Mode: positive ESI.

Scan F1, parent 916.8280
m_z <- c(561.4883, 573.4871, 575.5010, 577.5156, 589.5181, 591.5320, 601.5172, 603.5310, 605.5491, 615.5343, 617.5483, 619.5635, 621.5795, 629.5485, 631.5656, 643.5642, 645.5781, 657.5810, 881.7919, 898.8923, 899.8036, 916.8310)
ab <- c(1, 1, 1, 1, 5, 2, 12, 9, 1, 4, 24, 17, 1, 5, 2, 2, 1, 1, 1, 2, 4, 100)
assignment <- c(NA, "C37H65O4+", "C37H67O4+", NA, "C38H69O4+", "C38H71O4+", "C39H69O4+", "C39H71O4+", NA, "C40H71O4+", "C40H73O4+", "C40H75O4+", NA, "C41H73O4+", "C41H75O4+", "C42H75O4+", NA, NA, NA, NA, "C58H107O6+", "C58H110NO6+ (precursor)")
Interpretation: Level 3: TG 55:3 | C58H106O6 | [M+NH4]+. Sum composition; the individual chains are not resolved. RT 10.8 min.

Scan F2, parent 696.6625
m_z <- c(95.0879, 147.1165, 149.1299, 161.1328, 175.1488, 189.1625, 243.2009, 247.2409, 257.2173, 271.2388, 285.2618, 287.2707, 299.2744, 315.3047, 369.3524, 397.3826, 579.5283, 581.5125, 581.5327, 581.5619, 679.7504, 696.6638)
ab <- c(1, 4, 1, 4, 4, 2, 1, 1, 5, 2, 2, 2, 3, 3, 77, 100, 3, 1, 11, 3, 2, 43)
assignment <- c(NA, NA, NA, "C12H17+", NA, NA, NA, NA, NA, NA, NA, NA, NA, NA, "C27H45+", "C29H49+", NA, NA, "C40H69O2+", NA, NA, "C47H86NO2+ (precursor)")
Interpretation: [M+NH4]+ of CE 20:1, C47H82O2 (rule-based lipid annotation). RT 11.3 min.

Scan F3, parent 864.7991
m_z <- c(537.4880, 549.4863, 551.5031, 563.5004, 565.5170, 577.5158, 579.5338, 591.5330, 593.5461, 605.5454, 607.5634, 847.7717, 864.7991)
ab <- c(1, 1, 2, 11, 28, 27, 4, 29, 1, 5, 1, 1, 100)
assignment <- c(NA, NA, "C35H67O4+", "C36H67O4+", "C36H69O4+", "C37H69O4+", "C37H71O4+", "C38H71O4+", NA, NA, "C39H75O4+", NA, "C54H106NO6+ (precursor)")
Interpretation: [M+NH4]+ of TG 51:1, C54H102O6 (rule-based lipid annotation). Sum composition; the individual chains are not resolved. RT 10.8 min.

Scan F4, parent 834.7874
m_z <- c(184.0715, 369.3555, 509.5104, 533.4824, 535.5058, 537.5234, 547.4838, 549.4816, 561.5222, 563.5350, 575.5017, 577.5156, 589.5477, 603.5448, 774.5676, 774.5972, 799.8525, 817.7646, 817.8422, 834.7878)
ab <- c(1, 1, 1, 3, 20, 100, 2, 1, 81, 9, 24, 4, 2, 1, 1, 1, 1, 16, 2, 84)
assignment <- c(NA, NA, NA, NA, "C35H67O3+", "C35H69O3+", NA, NA, "C37H69O3+", NA, NA, NA, NA, NA, NA, NA, NA, "C53H101O5+", NA, "C53H104NO5+ (precursor)")
Interpretation: Ion C53H104NO5+, likely [M+NH4]+ of C53H100O5; structure open. Class: Glycerolipids. Estimated probability 1.00. RT 10.8 min.

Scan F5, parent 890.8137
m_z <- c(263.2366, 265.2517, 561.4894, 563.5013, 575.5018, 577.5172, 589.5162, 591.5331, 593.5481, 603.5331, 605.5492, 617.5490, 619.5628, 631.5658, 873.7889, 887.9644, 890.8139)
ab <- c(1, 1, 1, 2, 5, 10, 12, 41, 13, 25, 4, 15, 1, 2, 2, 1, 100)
assignment <- c(NA, NA, NA, "C36H67O4+", "C37H67O4+", "C37H69O4+", "C38H69O4+", "C38H71O4+", "C38H73O4+", "C39H71O4+", "C39H73O4+", "C40H73O4+", NA, NA, "C56H105O6+", NA, "C56H108NO6+ (precursor)")
Interpretation: Level 3: TG 53:2 | C56H104O6 | [M+NH4]+. Sum composition; the individual chains are not resolved. RT 10.8 min.

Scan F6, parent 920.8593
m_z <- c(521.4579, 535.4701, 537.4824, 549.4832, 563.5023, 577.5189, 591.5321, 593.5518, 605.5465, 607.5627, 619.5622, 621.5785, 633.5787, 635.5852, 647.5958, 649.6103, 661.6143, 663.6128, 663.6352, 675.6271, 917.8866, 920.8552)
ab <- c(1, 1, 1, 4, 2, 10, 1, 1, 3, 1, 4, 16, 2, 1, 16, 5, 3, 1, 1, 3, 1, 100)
assignment <- c("C33H61O4+", "C34H63O4+", NA, NA, "C36H67O4+", "C37H69O4+", "C38H71O4+", "C38H73O4+", "C39H73O4+", "C39H75O4+", "C40H75O4+", "C40H77O4+", "C41H77O4+", NA, "C42H79O4+", "C42H81O4+", "C43H81O4+", NA, NA, "C44H83O4+", NA, "C58H114NO6+ (precursor)")
Interpretation: Level 3: TG 55:1 | C58H110O6 | [M+NH4]+. RT 11.2 min.

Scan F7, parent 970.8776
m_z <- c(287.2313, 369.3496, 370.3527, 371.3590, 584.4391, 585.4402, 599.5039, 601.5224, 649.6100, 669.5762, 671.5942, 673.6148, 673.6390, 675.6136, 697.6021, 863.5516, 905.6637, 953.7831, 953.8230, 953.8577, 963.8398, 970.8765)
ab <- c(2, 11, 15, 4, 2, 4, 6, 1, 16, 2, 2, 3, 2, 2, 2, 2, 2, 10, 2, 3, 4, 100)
assignment <- c(NA, "C27H45+", NA, NA, NA, NA, "C39H67O4+", "C39H69O4+", "C42H81O4+", NA, "C44H79O4+", "C44H81O4+", NA, NA, "C45H79NO4+•", NA, NA, NA, NA, "C62H113O6+", NA, "C62H116NO6+ (precursor)")
Interpretation: Lipid: TG 59:4 (C62H112O6, [M+NH4]+). Only the total of carbons and double bonds is known. RT 11.2 min.

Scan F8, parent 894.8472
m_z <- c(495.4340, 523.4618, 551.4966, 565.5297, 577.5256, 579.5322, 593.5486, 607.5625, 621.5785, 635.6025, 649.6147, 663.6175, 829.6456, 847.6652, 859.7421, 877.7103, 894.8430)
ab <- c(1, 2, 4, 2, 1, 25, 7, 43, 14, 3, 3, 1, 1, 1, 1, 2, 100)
assignment <- c(NA, NA, NA, NA, NA, "C37H71O4+", "C38H73O4+", "C39H75O4+", "C40H77O4+", "C41H79O4+", "C42H81O4+", NA, NA, NA, NA, NA, "C56H112NO6+ (precursor)")
Interpretation: [M+NH4]+ of TG 53:0, C56H108O6 (rule-based lipid annotation). Sum composition; the individual chains are not resolved. RT 11.2 min.

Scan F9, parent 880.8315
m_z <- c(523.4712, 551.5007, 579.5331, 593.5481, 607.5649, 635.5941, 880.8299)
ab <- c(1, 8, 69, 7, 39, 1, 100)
assignment <- c(NA, "C35H67O4+", "C37H71O4+", "C38H73O4+", "C39H75O4+", NA, "C55H110NO6+ (precursor)")
Interpretation: triacylglycerol; TG 52:0; C55H106O6; [M+NH4]+. Only the total of carbons and double bonds is known. RT 11.1 min.

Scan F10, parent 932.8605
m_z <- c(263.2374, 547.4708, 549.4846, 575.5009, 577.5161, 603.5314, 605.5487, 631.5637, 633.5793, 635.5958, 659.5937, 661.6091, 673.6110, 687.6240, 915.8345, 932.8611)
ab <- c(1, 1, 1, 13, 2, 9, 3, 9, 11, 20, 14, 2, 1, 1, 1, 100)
assignment <- c(NA, "C35H63O4+", "C35H65O4+", "C37H67O4+", "C37H69O4+", "C39H71O4+", "C39H73O4+", "C41H75O4+", "C41H77O4+", "C41H79O4+", "C43H79O4+", "C43H81O4+", NA, NA, "C59H111O6+", "C59H114NO6+ (precursor)")
Interpretation: [M+NH4]+ of TG 56:2, C59H110O6 (rule-based lipid annotation). RT 11.1 min.

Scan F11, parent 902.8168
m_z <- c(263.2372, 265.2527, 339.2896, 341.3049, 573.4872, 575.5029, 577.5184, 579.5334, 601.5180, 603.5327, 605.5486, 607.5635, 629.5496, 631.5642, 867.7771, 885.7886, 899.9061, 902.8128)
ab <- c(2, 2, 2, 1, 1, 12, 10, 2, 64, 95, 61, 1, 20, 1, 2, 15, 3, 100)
assignment <- c(NA, NA, NA, NA, NA, "C37H67O4+", "C37H69O4+", NA, "C39H69O4+", "C39H71O4+", "C39H73O4+", NA, "C41H73O4+", NA, NA, "C57H105O6+", NA, "C57H108NO6+ (precursor)")
Interpretation: Level 3: TG 54:3 | C57H104O6 | [M+NH4]+. Sum composition; the individual chains are not resolved. RT 10.7 min.

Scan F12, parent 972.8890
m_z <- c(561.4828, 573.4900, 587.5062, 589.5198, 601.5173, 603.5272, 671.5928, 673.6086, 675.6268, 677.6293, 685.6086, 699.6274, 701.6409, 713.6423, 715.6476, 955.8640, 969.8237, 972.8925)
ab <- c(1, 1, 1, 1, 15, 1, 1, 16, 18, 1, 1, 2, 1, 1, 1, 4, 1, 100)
assignment <- c(NA, "C37H65O4+", NA, "C38H69O4+", "C39H69O4+", NA, NA, "C44H81O4+", "C44H83O4+", NA, NA, "C46H83O4+", "C46H85O4+", "C47H85O4+", NA, "C62H115O6+", NA, "C62H118NO6+ (precursor)")
Interpretation: Lipid: TG 59:3 (C62H114O6, [M+NH4]+). Sum composition; the individual chains are not resolved. RT 11.3 min.

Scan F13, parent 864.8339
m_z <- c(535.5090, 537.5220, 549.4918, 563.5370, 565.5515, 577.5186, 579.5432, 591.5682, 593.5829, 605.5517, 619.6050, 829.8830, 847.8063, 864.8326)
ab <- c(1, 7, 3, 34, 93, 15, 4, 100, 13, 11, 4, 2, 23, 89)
assignment <- c(NA, "C35H69O3+", NA, "C37H71O3+", NA, NA, NA, "C39H75O3+", "C39H77O3+", NA, "C41H79O3+", NA, "C55H107O5+", "C55H110NO5+ (precursor)")
Interpretation: Best ion formula, uncertain: C55H110NO5+. RT 11.2 min.

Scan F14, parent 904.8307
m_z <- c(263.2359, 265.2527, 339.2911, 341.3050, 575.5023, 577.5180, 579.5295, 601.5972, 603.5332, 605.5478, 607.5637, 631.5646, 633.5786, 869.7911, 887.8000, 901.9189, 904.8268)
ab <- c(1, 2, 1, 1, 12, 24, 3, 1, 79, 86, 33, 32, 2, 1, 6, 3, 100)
assignment <- c(NA, NA, NA, NA, "C37H67O4+", "C37H69O4+", NA, NA, "C39H71O4+", "C39H73O4+", "C39H75O4+", "C41H75O4+", NA, NA, NA, NA, "C57H110NO6+ (precursor)")
Interpretation: Level 3: TG 54:2 | C57H106O6 | [M+NH4]+. RT 10.9 min.

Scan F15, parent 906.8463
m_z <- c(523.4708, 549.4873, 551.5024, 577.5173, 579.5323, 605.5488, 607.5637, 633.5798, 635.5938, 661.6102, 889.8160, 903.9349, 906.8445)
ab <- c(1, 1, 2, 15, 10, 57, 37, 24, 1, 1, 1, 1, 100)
assignment <- c(NA, NA, NA, "C37H69O4+", "C37H71O4+", "C39H73O4+", "C39H75O4+", "C41H77O4+", NA, NA, NA, NA, "C57H112NO6+ (precursor)")
Interpretation: Level 3: TG 54:1 | C57H108O6 | [M+NH4]+. Sum composition; the individual chains are not resolved. RT 11.1 min.

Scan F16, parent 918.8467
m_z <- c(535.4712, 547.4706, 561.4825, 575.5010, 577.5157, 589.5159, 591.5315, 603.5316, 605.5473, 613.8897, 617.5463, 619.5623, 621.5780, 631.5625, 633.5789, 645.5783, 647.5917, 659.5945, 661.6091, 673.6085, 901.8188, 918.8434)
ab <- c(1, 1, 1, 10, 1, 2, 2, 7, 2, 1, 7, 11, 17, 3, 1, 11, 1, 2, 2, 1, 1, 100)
assignment <- c(NA, "C35H63O4+", NA, "C37H67O4+", "C37H69O4+", "C38H69O4+", "C38H71O4+", "C39H71O4+", "C39H73O4+", NA, "C40H73O4+", "C40H75O4+", "C40H77O4+", "C41H75O4+", "C41H77O4+", "C42H77O4+", NA, "C43H79O4+", "C43H81O4+", NA, "C58H109O6+", "C58H112NO6+ (precursor)")
Interpretation: Level 3: TG 55:2 | C58H108O6 | [M+NH4]+. Only the total of carbons and double bonds is known. RT 11.0 min.

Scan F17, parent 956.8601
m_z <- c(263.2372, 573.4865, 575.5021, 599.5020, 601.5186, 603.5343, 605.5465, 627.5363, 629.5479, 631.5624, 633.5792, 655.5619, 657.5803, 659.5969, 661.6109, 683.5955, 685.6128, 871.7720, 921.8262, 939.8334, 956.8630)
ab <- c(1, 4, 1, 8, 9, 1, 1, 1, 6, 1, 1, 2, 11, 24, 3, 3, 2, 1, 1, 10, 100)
assignment <- c(NA, "C37H65O4+", "C37H67O4+", "C39H67O4+", "C39H69O4+", NA, NA, NA, "C41H73O4+", "C41H75O4+", "C41H77O4+", "C43H75O4+", "C43H77O4+", "C43H79O4+", "C43H81O4+", "C45H79O4+", "C45H81O4+", NA, NA, "C61H111O6+", "C61H114NO6+ (precursor)")
Interpretation: triacylglycerol; TG 58:4; C61H110O6; [M+NH4]+. RT 10.9 min.

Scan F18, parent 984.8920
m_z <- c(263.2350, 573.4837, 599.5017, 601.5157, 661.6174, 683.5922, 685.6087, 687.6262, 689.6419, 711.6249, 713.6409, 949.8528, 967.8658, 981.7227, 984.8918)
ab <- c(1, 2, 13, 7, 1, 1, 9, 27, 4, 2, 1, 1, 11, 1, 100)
assignment <- c(NA, NA, "C39H67O4+", "C39H69O4+", NA, NA, "C45H81O4+", "C45H83O4+", "C45H85O4+", "C47H83O4+", NA, NA, "C63H115O6+", NA, "C63H118NO6+ (precursor)")
Interpretation: Level 3: TG 60:4 | C63H114O6 | [M+NH4]+. Sum composition; the individual chains are not resolved. RT 11.2 min.

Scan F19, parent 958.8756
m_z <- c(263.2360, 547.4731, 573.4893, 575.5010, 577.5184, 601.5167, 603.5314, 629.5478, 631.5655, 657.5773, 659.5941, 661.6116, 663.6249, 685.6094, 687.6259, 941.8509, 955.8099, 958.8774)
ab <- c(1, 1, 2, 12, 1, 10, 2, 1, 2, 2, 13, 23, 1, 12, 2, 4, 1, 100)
assignment <- c(NA, NA, "C37H65O4+", "C37H67O4+", NA, "C39H69O4+", "C39H71O4+", "C41H73O4+", "C41H75O4+", "C43H77O4+", "C43H79O4+", "C43H81O4+", NA, "C45H81O4+", "C45H83O4+", "C61H113O6+", NA, "C61H116NO6+ (precursor)")
Interpretation: [M+NH4]+ of TG 58:3, C61H112O6 (rule-based lipid annotation). Only the total of carbons and double bonds is known. RT 11.2 min.

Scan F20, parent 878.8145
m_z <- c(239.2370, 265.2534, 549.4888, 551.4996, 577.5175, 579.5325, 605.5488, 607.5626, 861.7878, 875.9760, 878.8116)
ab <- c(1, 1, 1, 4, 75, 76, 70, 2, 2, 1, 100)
assignment <- c(NA, NA, NA, NA, "C37H69O4+", "C37H71O4+", "C39H73O4+", NA, NA, NA, "C55H108NO6+ (precursor)")
Interpretation: Lipid: TG 52:1 (C55H104O6, [M+NH4]+). Sum composition; the individual chains are not resolved. RT 10.9 min.

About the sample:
Sample: run type: pooled QC; method: reversed phase LC-QTOF
Study: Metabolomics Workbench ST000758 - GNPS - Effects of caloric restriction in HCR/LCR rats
Keywords: Metabolomics Workbench, ST000758, MS analysis
